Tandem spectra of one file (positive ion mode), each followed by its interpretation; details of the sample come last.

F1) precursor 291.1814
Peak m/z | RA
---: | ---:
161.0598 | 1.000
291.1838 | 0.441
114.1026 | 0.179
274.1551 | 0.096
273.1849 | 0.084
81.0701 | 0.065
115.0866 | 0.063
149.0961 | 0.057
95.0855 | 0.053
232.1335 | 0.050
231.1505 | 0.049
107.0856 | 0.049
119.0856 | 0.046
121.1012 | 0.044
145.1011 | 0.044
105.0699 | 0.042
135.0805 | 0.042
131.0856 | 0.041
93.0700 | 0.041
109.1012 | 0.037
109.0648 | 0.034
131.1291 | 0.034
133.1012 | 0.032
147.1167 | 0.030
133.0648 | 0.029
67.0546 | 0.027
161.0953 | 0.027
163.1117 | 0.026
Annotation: The ion is C15H23N4O2+. Confidence 1.00. It comes off at 3.8 min.

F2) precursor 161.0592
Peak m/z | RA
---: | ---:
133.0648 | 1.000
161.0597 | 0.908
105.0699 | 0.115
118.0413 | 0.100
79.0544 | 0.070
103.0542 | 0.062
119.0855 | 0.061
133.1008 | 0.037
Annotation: Fragment formulas: 133.0648 C9H9O+, 105.0699 C8H9+. The ion is C10H9O2+. Confidence 0.99. It comes off at 3.8 min.

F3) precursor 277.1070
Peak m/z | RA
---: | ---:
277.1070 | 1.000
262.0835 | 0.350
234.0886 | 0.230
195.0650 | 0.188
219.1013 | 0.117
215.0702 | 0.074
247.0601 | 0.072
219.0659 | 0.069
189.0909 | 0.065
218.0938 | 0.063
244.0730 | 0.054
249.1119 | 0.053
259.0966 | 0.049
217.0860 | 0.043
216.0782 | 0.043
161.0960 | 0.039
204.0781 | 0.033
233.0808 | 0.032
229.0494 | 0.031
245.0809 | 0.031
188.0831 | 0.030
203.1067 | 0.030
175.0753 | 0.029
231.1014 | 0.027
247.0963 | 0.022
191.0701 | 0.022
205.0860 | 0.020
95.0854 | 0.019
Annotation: Fragment formulas: 247.0601 C13H11O5+, 219.1013 C13H15O3+, 219.0659 C12H11O4+, 215.0702 C13H11O3+, 195.0650 C10H11O4+, 189.0909 C12H13O2+. The ion is C15H17O5+. Confidence 1.00. It comes off at 3.8 min.

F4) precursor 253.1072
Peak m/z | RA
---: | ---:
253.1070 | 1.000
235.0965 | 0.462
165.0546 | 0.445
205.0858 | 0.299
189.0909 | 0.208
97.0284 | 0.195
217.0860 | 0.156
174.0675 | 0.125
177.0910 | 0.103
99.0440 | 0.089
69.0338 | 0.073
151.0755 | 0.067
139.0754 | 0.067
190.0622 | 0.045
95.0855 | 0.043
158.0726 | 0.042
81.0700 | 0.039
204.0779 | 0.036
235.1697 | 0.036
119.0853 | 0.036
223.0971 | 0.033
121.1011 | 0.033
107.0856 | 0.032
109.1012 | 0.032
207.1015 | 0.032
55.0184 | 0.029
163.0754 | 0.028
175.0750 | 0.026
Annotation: Ion C13H17O5+, likely [M+H]+ of C13H16O5; structure open. Confidence 0.98. It comes off at 4.0 min.
Candidates for C13H16O5 [M+H]+, with the chance of each: COc1ccc(C(=O)C2(CO)COC2)cc1OC 0.28 | COc1ccc(C(=O)C2COCC2O)cc1OC 0.18 | something else 0.54

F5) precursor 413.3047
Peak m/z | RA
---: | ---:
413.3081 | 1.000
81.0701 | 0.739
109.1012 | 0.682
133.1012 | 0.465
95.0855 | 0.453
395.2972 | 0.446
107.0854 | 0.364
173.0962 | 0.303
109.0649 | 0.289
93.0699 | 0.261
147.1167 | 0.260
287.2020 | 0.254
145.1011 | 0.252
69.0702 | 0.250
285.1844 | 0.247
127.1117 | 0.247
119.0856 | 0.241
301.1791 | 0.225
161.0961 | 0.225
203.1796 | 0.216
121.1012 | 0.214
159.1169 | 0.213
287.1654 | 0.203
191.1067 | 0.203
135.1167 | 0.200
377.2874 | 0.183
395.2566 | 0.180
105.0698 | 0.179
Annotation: Unknown. It comes off at 4.0 min.

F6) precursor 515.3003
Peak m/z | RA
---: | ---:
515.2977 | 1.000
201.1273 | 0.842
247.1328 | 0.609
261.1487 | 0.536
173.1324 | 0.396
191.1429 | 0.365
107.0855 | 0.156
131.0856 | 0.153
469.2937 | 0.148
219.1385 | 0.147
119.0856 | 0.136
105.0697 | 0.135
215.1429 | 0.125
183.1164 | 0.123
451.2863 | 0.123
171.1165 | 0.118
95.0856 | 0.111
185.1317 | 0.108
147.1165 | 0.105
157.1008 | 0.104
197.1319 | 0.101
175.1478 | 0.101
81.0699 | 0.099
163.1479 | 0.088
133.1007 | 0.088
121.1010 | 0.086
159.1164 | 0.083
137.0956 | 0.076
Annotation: Fragment formulas: 261.1487 C16H21O3+, 247.1328 C15H19O3+, 201.1273 C14H17O+, 191.1429 C13H19O+, 173.1324 C13H17+, 107.0855 C8H11+. The ion is C30H43O7+. Confidence 0.99. It comes off at 4.1 min.

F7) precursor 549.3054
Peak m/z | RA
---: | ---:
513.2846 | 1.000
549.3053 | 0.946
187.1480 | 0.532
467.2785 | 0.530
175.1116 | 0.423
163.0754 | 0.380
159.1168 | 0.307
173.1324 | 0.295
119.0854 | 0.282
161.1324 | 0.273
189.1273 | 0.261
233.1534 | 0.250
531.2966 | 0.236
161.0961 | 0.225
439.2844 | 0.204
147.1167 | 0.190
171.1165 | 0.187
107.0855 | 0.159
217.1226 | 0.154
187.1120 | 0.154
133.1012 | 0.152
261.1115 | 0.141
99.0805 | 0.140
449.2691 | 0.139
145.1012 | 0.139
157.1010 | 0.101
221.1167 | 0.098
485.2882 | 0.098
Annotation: The ion is C30H45O9+. Confidence 1.00. It comes off at 4.2 min.

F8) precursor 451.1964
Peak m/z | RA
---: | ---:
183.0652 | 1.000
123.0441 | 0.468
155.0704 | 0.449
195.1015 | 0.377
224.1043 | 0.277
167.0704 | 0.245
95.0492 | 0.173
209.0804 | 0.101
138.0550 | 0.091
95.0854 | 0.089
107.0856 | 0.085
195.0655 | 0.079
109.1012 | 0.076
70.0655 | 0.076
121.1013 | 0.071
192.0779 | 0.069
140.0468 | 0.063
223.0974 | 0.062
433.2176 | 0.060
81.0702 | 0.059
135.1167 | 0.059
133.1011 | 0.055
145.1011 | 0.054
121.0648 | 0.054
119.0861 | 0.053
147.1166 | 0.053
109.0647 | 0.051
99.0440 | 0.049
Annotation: The ion is C23H31O9+. Confidence 0.99. It comes off at 4.2 min.

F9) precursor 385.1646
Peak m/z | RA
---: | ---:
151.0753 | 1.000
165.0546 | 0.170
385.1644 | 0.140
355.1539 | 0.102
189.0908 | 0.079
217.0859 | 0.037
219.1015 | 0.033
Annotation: Fragment formulas: 165.0546 C9H9O3+, 151.0753 C9H11O2+. The ion is C22H25O6+. Confidence 0.99. It comes off at 4.2 min.

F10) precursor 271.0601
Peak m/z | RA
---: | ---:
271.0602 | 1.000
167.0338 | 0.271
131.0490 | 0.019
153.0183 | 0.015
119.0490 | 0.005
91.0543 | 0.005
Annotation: The ion is C15H11O5+. Confidence 1.00. It comes off at 4.3 min.

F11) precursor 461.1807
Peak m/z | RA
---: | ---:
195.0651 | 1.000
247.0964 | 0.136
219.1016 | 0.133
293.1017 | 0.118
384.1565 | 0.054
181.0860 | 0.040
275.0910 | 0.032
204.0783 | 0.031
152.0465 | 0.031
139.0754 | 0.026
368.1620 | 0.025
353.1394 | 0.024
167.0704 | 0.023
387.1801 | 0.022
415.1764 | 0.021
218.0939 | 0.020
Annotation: The ion is C24H29O9+. Confidence 0.99. It comes off at 4.3 min.

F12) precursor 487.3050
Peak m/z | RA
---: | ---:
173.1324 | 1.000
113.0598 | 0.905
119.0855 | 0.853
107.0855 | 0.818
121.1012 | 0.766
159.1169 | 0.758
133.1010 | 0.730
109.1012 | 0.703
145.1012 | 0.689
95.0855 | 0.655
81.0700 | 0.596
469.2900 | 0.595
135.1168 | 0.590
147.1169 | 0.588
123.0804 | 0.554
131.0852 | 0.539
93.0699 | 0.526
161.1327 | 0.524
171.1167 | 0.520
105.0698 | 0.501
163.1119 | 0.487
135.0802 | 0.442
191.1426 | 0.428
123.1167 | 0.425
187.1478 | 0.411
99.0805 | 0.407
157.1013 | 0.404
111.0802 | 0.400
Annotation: Level 3: related to the [M+H]+ ion of Alisol C monoacetate, CC(=O)OC(CC(C)C1=C2CC(O)C3C4(C)CCC(=O)C(C)(C)C4CCC3(C)C2(C)CC1=O)C1OC1(C)C, with -C3H6 (-42.0470 Da). Formula C29H42O6, [M+H]+. The link is tentative. It comes off at 4.3 min.

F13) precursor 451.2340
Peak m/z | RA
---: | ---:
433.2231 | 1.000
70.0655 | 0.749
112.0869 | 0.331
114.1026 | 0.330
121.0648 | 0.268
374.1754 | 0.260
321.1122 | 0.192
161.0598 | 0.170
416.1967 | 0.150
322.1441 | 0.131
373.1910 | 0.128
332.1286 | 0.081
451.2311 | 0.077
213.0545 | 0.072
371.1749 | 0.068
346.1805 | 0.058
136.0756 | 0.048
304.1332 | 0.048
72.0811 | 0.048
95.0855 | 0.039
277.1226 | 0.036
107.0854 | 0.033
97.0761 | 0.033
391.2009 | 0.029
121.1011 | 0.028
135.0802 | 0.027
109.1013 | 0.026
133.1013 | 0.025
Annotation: Ion C25H31N4O4+, likely [M+H]+ of C25H30N4O4; structure open. Confidence 0.73. It comes off at 4.3 min.

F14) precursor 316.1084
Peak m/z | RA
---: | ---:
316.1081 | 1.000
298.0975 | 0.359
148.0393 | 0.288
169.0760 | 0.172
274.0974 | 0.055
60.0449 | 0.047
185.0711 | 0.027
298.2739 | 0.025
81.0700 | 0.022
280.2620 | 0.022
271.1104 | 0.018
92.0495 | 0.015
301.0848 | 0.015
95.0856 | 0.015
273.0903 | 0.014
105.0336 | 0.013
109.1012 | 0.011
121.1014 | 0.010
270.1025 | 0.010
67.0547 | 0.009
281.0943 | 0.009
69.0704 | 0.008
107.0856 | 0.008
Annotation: Ion C19H14N3O2+, likely [M+H]+ of C19H13N3O2; structure open. Confidence 0.85. It comes off at 4.4 min.
Candidates for C19H13N3O2 [M+H]+, with the chance of each: CC(=O)c1cnccc1C(=O)c1nccc2c1[nH]c1ccccc12 0.18 | CC1(O)c2cnccc2C(=O)c2nccc3c4ccccc4n1c23 (in silico) 0.04 | something else 0.78

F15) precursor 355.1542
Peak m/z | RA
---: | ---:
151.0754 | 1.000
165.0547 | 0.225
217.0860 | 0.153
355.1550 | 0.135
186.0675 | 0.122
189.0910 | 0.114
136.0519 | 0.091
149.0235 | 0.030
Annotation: The ion is C21H23O5+. Confidence 0.99. It comes off at 4.4 min.

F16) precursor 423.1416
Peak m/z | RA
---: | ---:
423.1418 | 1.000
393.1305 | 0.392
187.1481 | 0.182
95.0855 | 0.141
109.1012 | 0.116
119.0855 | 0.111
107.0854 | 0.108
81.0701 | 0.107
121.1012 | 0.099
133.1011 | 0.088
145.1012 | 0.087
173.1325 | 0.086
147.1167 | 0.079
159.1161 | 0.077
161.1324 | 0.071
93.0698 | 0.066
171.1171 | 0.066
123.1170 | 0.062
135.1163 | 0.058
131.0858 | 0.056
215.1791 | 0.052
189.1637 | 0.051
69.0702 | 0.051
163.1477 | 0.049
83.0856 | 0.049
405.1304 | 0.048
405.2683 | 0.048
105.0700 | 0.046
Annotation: Main product ions: 393.1305 C21H22NaO6+, 187.1481 C14H19+, 109.1012 C8H13+, 95.0855 C7H11+. Ion C22H24NaO7+, likely [M+Na]+ of C22H24O7; structure open. Confidence 0.95. It comes off at 4.4 min.

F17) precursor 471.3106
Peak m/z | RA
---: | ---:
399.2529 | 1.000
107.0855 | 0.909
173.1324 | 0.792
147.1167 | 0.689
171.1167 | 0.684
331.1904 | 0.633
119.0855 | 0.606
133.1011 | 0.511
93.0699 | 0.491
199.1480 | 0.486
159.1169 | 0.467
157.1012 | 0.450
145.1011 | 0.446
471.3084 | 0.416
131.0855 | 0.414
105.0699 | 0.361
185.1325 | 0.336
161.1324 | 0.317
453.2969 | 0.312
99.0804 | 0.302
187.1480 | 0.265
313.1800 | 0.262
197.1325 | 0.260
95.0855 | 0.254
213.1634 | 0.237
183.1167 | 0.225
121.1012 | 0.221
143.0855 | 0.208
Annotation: The ion is C29H43O5+. Confidence 1.00. It comes off at 4.4 min.

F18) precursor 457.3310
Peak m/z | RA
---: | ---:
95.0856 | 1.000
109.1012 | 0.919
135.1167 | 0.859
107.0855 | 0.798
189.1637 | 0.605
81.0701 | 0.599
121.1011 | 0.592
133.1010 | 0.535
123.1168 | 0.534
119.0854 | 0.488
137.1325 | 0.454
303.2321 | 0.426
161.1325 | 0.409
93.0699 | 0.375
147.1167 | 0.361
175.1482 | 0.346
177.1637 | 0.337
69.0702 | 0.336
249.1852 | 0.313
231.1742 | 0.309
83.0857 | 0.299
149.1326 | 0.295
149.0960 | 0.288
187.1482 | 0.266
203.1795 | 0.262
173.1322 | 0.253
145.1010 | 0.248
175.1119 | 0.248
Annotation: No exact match. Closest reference: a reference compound, CC1(C(=O)O)CCC2(C)CCC3(C)C(=C2C1)CC(=O)C1C2(C)CCC(=O)C(C)(C)C2CCC13C ([M+H]+ 469.3312), shifted by -12.0000 (-C). Likely C29H44O4, observed as [M+H]+. The formula is firmer than the structure. It comes off at 4.5 min.

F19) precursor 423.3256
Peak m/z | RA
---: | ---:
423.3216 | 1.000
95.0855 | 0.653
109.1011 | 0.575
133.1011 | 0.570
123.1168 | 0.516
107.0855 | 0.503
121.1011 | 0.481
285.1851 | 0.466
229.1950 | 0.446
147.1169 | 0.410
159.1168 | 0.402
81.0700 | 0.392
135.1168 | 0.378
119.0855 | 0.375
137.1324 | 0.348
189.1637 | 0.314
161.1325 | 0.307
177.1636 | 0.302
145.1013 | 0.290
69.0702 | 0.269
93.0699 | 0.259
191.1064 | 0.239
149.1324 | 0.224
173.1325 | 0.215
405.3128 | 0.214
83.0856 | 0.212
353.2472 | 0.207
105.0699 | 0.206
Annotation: Unassigned. It comes off at 4.5 min.

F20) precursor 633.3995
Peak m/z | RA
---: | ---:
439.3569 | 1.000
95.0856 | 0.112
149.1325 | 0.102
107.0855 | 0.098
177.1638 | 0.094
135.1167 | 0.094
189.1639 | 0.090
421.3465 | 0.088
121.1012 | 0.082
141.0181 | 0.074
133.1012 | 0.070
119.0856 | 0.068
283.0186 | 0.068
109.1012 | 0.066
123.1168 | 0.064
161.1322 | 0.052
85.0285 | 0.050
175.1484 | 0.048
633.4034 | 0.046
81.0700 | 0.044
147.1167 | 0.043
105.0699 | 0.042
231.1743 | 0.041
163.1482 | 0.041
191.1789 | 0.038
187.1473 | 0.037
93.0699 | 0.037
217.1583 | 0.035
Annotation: Assigned ions: 439.3569 C30H47O2+, 189.1639 C14H21+, 177.1638 C13H21+, 149.1325 C11H17+, 107.0855 C8H11+, 95.0856 C7H11+. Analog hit: Monoglucuronylglycyrrhetinic acid | CC1(C(=O)O)CCC2(C)CCC3(C)C(=CC(=O)C4C5(C)CCC(OC6OC(C(=O)O)C(O)C(O)C6O)C(C)(C)C5CCC43C)C2C1 | [M+H]+ | delta -13.9793 | +H2 -O. Ion C36H57O9+, neutral C36H56O9. Most simply a carbonyl reduced to CH2, position undetermined. The link is tentative. It comes off at 4.5 min.

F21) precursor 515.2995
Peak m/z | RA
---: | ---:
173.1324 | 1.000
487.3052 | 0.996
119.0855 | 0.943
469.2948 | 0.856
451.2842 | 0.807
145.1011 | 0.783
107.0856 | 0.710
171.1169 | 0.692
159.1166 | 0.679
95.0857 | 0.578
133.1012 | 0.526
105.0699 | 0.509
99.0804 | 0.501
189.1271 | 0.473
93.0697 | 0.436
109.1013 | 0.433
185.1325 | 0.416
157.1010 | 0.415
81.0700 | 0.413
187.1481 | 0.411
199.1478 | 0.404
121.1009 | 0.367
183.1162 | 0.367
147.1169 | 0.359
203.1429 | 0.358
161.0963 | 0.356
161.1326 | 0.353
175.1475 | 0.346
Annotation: The ion is C30H43O7+. Confidence 0.99. It comes off at 4.5 min.

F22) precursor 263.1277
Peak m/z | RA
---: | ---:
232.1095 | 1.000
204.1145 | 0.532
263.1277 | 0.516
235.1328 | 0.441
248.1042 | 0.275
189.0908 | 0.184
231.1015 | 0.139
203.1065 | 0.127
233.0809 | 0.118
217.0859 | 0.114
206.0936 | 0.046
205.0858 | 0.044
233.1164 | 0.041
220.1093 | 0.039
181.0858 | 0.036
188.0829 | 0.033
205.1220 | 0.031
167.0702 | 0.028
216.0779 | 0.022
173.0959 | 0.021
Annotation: The ion is C15H19O4+. Confidence 1.00. It comes off at 4.5 min.

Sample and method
Source given for the study: environmental samples
Instrument: Q Exactive
Method: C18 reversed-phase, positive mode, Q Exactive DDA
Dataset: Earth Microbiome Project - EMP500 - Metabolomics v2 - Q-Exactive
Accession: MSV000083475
